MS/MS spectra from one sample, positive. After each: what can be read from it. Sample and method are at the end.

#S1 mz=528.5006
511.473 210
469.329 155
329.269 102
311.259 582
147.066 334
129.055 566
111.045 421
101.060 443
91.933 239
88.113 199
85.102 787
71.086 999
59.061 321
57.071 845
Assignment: C32H66NO4+; most likely C32H62O4 as [M+NH4]+. No structure assigned. Likely class: Fatty Acyls. Confidence 0.99. tR 8.2 min.
Peaks:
  57.071: C4H9+
  71.086: C5H11+
  85.102: C6H13+
  101.060: C5H9O2+
  111.045: C6H7O2+
  129.055: C6H9O3+
  147.066: C6H11O4+
  329.269: C19H37O4+ loss of C13H29N
  511.473: C32H63O4+ loss of NH3
Chance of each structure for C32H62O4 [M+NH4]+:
  bis(11-methyldodecyl) hexanedioate, CC(C)CCCCCCCCCCOC(=O)CCCCC(=O)OCCCCCCCCCCC(C)C, p=23%
  ditridecyl hexanedioate, CCCCCCCCCCCCCOC(=O)CCCCC(=O)OCCCCCCCCCCCCC, p=6%
  bis(3-butylnonyl) hexanedioate, CCCCCCC(CCCC)CCOC(=O)CCCCC(=O)OCCC(CCCC)CCCCCC, p=5%
  other, p=66%

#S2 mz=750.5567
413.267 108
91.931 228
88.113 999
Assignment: Unknown. tR 8.2 min.

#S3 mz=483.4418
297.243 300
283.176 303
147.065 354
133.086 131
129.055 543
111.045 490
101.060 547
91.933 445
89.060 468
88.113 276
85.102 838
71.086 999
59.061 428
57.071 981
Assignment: C30H59O4+; most likely C30H58O4 as [M+H]+. No structure assigned. Likely class: Fatty Acyls. Confidence 0.96. tR 8.3 min.
Peaks:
  57.071: C4H9+
  71.086: C5H11+
  85.102: C6H13+
  101.060: C5H9O2+
  111.045: C6H7O2+
  129.055: C6H9O3+
  147.065: C6H11O4+
  297.243: C18H33O3+ loss of C12H26O
Chance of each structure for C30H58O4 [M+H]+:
  bis(10-methylundecyl) hexanedioate, CC(C)CCCCCCCCCOC(=O)CCCCC(=O)OCCCCCCCCCC(C)C, p=24%
  didodecyl hexanedioate, CCCCCCCCCCCCOC(=O)CCCCC(=O)OCCCCCCCCCCCC, p=9%
  bis(2-ethyldecyl) hexanedioate, CCCCCCCCC(CC)COC(=O)CCCCC(=O)OCC(CC)CCCCCCCC, p=5%
  bis(2-butyloctyl) hexanedioate, CCCCCCC(CCCC)COC(=O)CCCCC(=O)OCC(CCCC)CCCCCC, p=4%
  other, p=58%

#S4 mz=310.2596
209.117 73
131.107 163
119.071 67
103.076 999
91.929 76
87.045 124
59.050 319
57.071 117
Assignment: C15H36NO5+; most likely C15H32O5 as [M+NH4]+. No structure assigned. Likely class: Organooxygen compounds. Confidence 0.97. tR 8.3 min.
Peaks:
  57.071: C4H9+
  59.050: C3H7O+
  87.045: C4H7O2+
  103.076: C5H11O2+
  119.071: C5H11O3+ loss of C10H25NO2
  131.107: C7H15O2+ loss of C8H21NO3
Chance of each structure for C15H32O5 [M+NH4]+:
  CCCCOCCOCCOCOCCOCCCC (in silico), p=19%
  other, p=81%

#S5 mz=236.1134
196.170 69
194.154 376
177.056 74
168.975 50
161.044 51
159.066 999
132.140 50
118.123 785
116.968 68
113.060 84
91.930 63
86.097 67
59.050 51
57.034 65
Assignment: Ion formula C9H18NO6+; adduct and structure open. Confidence 0.98. tR 8.3 min.
Peaks:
  57.034: C3H5O+ loss of C6H13NO5
  59.050: C3H7O+ loss of C6H11NO5
  113.060: C6H9O2+ loss of C3H9NO4
  159.066: C7H11O4+ loss of C2H7NO2

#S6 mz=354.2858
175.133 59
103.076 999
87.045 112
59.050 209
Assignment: C17H40NO6+; most likely C17H36O6 as [M+NH4]+. No structure assigned. Likely class: Organooxygen compounds. Confidence 0.95. tR 8.3 min.
Peaks:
  59.050: C3H7O+
  87.045: C4H7O2+
  103.076: C5H11O2+
  175.133: C9H19O3+ loss of C8H21NO3
Chance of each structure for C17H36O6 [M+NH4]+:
  CCCCOCCOCCOCOCCOCCOCCCC, p=42%
  other, p=58%

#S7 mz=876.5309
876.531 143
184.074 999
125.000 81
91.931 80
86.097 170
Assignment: Not annotated. tR 8.3 min.

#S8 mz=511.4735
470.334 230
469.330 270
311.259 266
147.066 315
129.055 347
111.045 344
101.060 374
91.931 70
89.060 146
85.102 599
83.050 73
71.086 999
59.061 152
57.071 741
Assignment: Ion formula C32H63O4+; adduct and structure open. Likely class: Fatty Acyls. Confidence 0.99. tR 8.4 min.
Peaks:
  57.071: C4H9+
  71.086: C5H11+
  83.050: C5H7O+
  85.102: C6H13+
  101.060: C5H9O2+
  111.045: C6H7O2+
  129.055: C6H9O3+
  147.066: C6H11O4+
  311.259: C19H35O3+

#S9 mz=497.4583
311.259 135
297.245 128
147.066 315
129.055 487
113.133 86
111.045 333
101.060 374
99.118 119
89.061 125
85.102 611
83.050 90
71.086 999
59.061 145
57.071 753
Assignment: Ion formula C31H61O4+; adduct and structure open. Likely class: Fatty Acyls. Confidence 0.99. tR 8.4 min.
Peaks:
  57.071: C4H9+
  71.086: C5H11+
  83.050: C5H7O+
  85.102: C6H13+
  99.118: C7H15+
  101.060: C5H9O2+
  111.045: C6H7O2+
  113.133: C8H17+
  129.055: C6H9O3+
  147.066: C6H11O4+
  297.245: C18H33O3+
  311.259: C19H35O3+ loss of C12H26O

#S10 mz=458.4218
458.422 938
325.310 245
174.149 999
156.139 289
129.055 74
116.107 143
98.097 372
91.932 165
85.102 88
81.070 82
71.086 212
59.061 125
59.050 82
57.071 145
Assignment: Ion formula C27H56NO4+; adduct and structure open. Likely class: Fatty Acyls. Confidence 0.97. tR 8.4 min.
Peaks:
  57.071: C4H9+
  59.050: C3H7O+
  71.086: C5H11+
  81.070: C6H9+
  85.102: C6H13+
  98.097: C6H12N+
  116.107: C6H14NO+
  129.055: C6H9O3+
  156.139: C9H18NO+
  174.149: C9H20NO2+
  325.310: C21H41O2+ loss of C6H15NO2
  458.422: precursor
Chance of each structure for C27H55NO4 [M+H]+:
  CCCCCCCCCCCCCCCCCC(=O)OC(C)CN(CC(C)O)CC(C)O (in silico), p=12%
  other, p=88%

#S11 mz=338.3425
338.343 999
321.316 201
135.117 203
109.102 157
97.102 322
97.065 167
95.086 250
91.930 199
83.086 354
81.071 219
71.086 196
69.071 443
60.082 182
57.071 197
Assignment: Level 3: C22H43NO | [M+H]+ | FA 22:1 amide or isomer. Double-bond position and branching are not determined. (fatty acid amide). tR 8.4 min.
Peaks:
  57.071: C4H9+
  69.071: C5H9+
  71.086: C5H11+
  81.071: C6H9+
  83.086: C6H11+
  95.086: C7H11+
  97.065: C6H9O+
  97.102: C7H13+
  109.102: C8H13+
  135.117: C10H15+
  321.316: C22H41O+ loss of NH3
  338.343: precursor

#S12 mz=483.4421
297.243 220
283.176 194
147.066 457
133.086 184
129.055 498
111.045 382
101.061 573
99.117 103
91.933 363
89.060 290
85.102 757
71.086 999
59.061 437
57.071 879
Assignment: C30H59O4+; most likely C30H58O4 as [M+H]+. No structure assigned. Likely class: Fatty Acyls. Confidence 0.96. tR 8.4 min.
Peaks:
  57.071: C4H9+
  71.086: C5H11+
  85.102: C6H13+
  99.117: C7H15+
  101.061: C5H9O2+
  111.045: C6H7O2+
  129.055: C6H9O3+
  147.066: C6H11O4+
  297.243: C18H33O3+ loss of C12H26O
Chance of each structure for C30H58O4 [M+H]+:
  bis(10-methylundecyl) hexanedioate, CC(C)CCCCCCCCCOC(=O)CCCCC(=O)OCCCCCCCCCC(C)C, p=24%
  didodecyl hexanedioate, CCCCCCCCCCCCOC(=O)CCCCC(=O)OCCCCCCCCCCCC, p=9%
  bis(2-ethyldecyl) hexanedioate, CCCCCCCCC(CC)COC(=O)CCCCC(=O)OCC(CC)CCCCCCCC, p=5%
  bis(2-butyloctyl) hexanedioate, CCCCCCC(CCCC)COC(=O)CCCCC(=O)OCC(CCCC)CCCCCC, p=4%
  other, p=58%

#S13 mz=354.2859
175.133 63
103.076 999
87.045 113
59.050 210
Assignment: C17H40NO6+; most likely C17H36O6 as [M+NH4]+. No structure assigned. Likely class: Organooxygen compounds. Confidence 0.95. tR 8.5 min.
Peaks:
  59.050: C3H7O+
  87.045: C4H7O2+
  103.076: C5H11O2+
  175.133: C9H19O3+ loss of C8H21NO3
Chance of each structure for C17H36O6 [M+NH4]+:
  CCCCOCCOCCOCOCCOCCOCCCC, p=42%
  other, p=58%

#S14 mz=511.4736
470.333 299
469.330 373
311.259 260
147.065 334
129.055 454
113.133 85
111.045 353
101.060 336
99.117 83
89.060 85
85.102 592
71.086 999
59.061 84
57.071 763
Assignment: Ion formula C32H63O4+; adduct and structure open. Likely class: Fatty Acyls. Confidence 0.99. tR 8.5 min.
Peaks:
  57.071: C4H9+
  71.086: C5H11+
  85.102: C6H13+
  99.117: C7H15+
  101.060: C5H9O2+
  111.045: C6H7O2+
  113.133: C8H17+
  129.055: C6H9O3+
  147.065: C6H11O4+
  311.259: C19H35O3+

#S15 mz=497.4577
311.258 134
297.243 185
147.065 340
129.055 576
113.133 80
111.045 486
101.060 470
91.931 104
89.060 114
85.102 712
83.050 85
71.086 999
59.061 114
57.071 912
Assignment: Ion formula C31H61O4+; adduct and structure open. Likely class: Fatty Acyls. Confidence 0.99. tR 8.5 min.
Peaks:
  57.071: C4H9+
  71.086: C5H11+
  83.050: C5H7O+
  85.102: C6H13+
  101.060: C5H9O2+
  111.045: C6H7O2+
  113.133: C8H17+
  129.055: C6H9O3+
  147.065: C6H11O4+
  297.243: C18H33O3+
  311.258: C19H35O3+ loss of C12H26O

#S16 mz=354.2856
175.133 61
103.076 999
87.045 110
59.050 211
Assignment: C17H40NO6+; most likely C17H36O6 as [M+NH4]+. No structure assigned. Likely class: Organooxygen compounds. Confidence 0.95. tR 8.6 min.
Peaks:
  59.050: C3H7O+
  87.045: C4H7O2+
  103.076: C5H11O2+
  175.133: C9H19O3+ loss of C8H21NO3
Chance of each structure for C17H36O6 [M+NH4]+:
  CCCCOCCOCCOCOCCOCCOCCCC, p=42%
  other, p=58%

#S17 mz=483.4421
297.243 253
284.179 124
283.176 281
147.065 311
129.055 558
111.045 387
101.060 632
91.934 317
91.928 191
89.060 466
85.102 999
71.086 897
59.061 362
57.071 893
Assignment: C30H59O4+; most likely C30H58O4 as [M+H]+. No structure assigned. Likely class: Fatty Acyls. Confidence 0.95. tR 8.6 min.
Peaks:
  57.071: C4H9+
  71.086: C5H11+
  85.102: C6H13+
  101.060: C5H9O2+
  111.045: C6H7O2+
  129.055: C6H9O3+
  147.065: C6H11O4+
  297.243: C18H33O3+ loss of C12H26O
Chance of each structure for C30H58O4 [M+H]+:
  bis(10-methylundecyl) hexanedioate, CC(C)CCCCCCCCCOC(=O)CCCCC(=O)OCCCCCCCCCC(C)C, p=24%
  didodecyl hexanedioate, CCCCCCCCCCCCOC(=O)CCCCC(=O)OCCCCCCCCCCCC, p=9%
  bis(2-ethyldecyl) hexanedioate, CCCCCCCCC(CC)COC(=O)CCCCC(=O)OCC(CC)CCCCCCCC, p=5%
  bis(2-butyloctyl) hexanedioate, CCCCCCC(CCCC)COC(=O)CCCCC(=O)OCC(CCCC)CCCCCC, p=4%
  other, p=58%

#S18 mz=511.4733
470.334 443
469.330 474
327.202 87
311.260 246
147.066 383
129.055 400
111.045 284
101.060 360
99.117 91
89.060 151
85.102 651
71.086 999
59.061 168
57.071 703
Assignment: Ion formula C32H63O4+; adduct and structure open. Likely class: Fatty Acyls. Confidence 0.99. tR 8.7 min.
Peaks:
  57.071: C4H9+
  71.086: C5H11+
  85.102: C6H13+
  99.117: C7H15+
  101.060: C5H9O2+
  111.045: C6H7O2+
  129.055: C6H9O3+
  147.066: C6H11O4+
  311.260: C19H35O3+

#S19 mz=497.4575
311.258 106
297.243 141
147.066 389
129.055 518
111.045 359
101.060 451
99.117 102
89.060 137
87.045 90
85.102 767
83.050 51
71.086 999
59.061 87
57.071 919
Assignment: Ion formula C31H61O4+; adduct and structure open. Likely class: Fatty Acyls. Confidence 0.99. tR 8.7 min.
Peaks:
  57.071: C4H9+
  71.086: C5H11+
  83.050: C5H7O+
  85.102: C6H13+
  87.045: C4H7O2+
  99.117: C7H15+
  101.060: C5H9O2+
  111.045: C6H7O2+
  129.055: C6H9O3+
  147.066: C6H11O4+
  297.243: C18H33O3+
  311.258: C19H35O3+ loss of C12H26O

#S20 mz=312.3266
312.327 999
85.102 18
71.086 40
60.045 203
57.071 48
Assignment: C20H42NO+; most likely C20H41NO as [M+H]+. No structure assigned. Confidence 0.99. tR 8.7 min.
Peaks:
  57.071: C4H9+
  60.045: C2H6NO+
  71.086: C5H11+
  85.102: C6H13+
  312.327: precursor
Chance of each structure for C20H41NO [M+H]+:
  N-octadecylacetamide, CCCCCCCCCCCCCCCCCCNC(C)=O, p=56%
  other, p=44%

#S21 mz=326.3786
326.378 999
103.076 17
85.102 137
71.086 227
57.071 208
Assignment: Ion formula C22H48N+; adduct and structure open. Likely class: Organonitrogen compounds. Confidence 0.99. tR 8.7 min.
Peaks:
  57.071: C4H9+
  71.086: C5H11+
  85.102: C6H13+
  326.378: precursor

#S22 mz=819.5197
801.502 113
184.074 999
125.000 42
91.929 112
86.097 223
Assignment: Unassigned. tR 8.7 min.

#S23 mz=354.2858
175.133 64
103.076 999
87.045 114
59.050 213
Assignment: C17H40NO6+; most likely C17H36O6 as [M+NH4]+. No structure assigned. Likely class: Organooxygen compounds. Confidence 0.95. tR 8.8 min.
Peaks:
  59.050: C3H7O+
  87.045: C4H7O2+
  103.076: C5H11O2+
  175.133: C9H19O3+ loss of C8H21NO3
Chance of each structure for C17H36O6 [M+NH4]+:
  CCCCOCCOCCOCOCCOCCOCCCC, p=42%
  other, p=58%

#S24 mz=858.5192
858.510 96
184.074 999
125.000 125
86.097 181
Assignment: Not annotated. tR 8.8 min.

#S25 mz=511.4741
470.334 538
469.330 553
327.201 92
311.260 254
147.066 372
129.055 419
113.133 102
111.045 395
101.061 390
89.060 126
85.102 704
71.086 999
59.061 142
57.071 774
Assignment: Ion formula C32H63O4+; adduct and structure open. Likely class: Fatty Acyls. Confidence 0.99. tR 8.8 min.
Peaks:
  57.071: C4H9+
  71.086: C5H11+
  85.102: C6H13+
  101.061: C5H9O2+
  111.045: C6H7O2+
  113.133: C8H17+
  129.055: C6H9O3+
  147.066: C6H11O4+
  311.260: C19H35O3+

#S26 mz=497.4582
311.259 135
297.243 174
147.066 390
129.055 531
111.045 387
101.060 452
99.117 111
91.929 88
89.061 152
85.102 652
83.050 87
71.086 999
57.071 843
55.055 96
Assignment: Ion formula C31H61O4+; adduct and structure open. Likely class: Fatty Acyls. Confidence 0.99. tR 8.8 min.
Peaks:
  55.055: C4H7+
  57.071: C4H9+
  71.086: C5H11+
  83.050: C5H7O+
  85.102: C6H13+
  99.117: C7H15+
  101.060: C5H9O2+
  111.045: C6H7O2+
  129.055: C6H9O3+
  147.066: C6H11O4+
  297.243: C18H33O3+
  311.259: C19H35O3+ loss of C12H26O

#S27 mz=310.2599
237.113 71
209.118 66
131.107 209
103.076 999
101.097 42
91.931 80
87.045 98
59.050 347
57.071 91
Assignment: C15H36NO5+; most likely C15H32O5 as [M+NH4]+. No structure assigned. Likely class: Organooxygen compounds. Confidence 0.97. tR 8.8 min.
Peaks:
  57.071: C4H9+
  59.050: C3H7O+
  87.045: C4H7O2+
  101.097: C6H13O+
  103.076: C5H11O2+
  131.107: C7H15O2+ loss of C8H21NO3
Chance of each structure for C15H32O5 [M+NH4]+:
  CCCCOCCOCCOCOCCOCCCC (in silico), p=19%
  other, p=81%

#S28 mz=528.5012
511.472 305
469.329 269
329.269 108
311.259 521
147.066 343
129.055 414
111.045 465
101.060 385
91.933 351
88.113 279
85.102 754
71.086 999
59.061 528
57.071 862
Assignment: Ion formula C32H66NO4+; adduct and structure open. Likely class: Fatty Acyls. Confidence 1.00. tR 8.8 min.
Peaks:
  57.071: C4H9+
  71.086: C5H11+
  85.102: C6H13+
  101.060: C5H9O2+
  111.045: C6H7O2+
  129.055: C6H9O3+
  147.066: C6H11O4+
  329.269: C19H37O4+ loss of C13H29N
  511.472: C32H63O4+ loss of NH3

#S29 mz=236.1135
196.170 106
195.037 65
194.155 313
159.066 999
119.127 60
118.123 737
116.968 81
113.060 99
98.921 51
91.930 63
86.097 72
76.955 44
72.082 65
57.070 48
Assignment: Ion formula C9H18NO6+; adduct and structure open. Confidence 0.98. tR 8.8 min.
Peaks:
  57.070: C4H9+ loss of C5H9NO6
  113.060: C6H9O2+ loss of C3H9NO4
  159.066: C7H11O4+ loss of C2H7NO2

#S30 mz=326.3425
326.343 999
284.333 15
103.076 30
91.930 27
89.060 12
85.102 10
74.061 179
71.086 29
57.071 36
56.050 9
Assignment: C21H44NO+; most likely C21H43NO as [M+H]+. No structure assigned. Confidence 0.95. tR 8.9 min.
Peaks:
  56.050: C3H6N+
  57.071: C4H9+
  71.086: C5H11+
  74.061: C3H8NO+
  85.102: C6H13+
  284.333: C19H42N+ loss of C2H2O
  326.343: precursor
Chance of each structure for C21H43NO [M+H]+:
  N-methyl-N-octadecylacetamide, CCCCCCCCCCCCCCCCCCN(C)C(C)=O, p=48%
  other, p=52%

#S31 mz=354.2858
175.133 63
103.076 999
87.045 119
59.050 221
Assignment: C17H40NO6+; most likely C17H36O6 as [M+NH4]+. No structure assigned. Likely class: Organooxygen compounds. Confidence 0.95. tR 8.9 min.
Peaks:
  59.050: C3H7O+
  87.045: C4H7O2+
  103.076: C5H11O2+
  175.133: C9H19O3+ loss of C8H21NO3
Chance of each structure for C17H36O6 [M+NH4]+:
  CCCCOCCOCCOCOCCOCCOCCCC, p=42%
  other, p=58%

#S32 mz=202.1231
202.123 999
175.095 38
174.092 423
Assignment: Ion formula C13H16NO+; adduct and structure open. Confidence 1.00. tR 8.9 min.
Peaks:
  174.092: C11H12NO+ loss of C2H4
  202.123: precursor

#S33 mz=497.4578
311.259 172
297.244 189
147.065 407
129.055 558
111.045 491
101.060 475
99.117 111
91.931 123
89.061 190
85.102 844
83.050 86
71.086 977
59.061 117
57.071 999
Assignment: Ion formula C31H61O4+; adduct and structure open. Likely class: Fatty Acyls. Confidence 0.99. tR 9.0 min.
Peaks:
  57.071: C4H9+
  71.086: C5H11+
  83.050: C5H7O+
  85.102: C6H13+
  99.117: C7H15+
  101.060: C5H9O2+
  111.045: C6H7O2+
  129.055: C6H9O3+
  147.065: C6H11O4+
  297.244: C18H33O3+
  311.259: C19H35O3+ loss of C12H26O

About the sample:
Sample origin: Homo sapiens
Instrument: Q-Exactive
Preparation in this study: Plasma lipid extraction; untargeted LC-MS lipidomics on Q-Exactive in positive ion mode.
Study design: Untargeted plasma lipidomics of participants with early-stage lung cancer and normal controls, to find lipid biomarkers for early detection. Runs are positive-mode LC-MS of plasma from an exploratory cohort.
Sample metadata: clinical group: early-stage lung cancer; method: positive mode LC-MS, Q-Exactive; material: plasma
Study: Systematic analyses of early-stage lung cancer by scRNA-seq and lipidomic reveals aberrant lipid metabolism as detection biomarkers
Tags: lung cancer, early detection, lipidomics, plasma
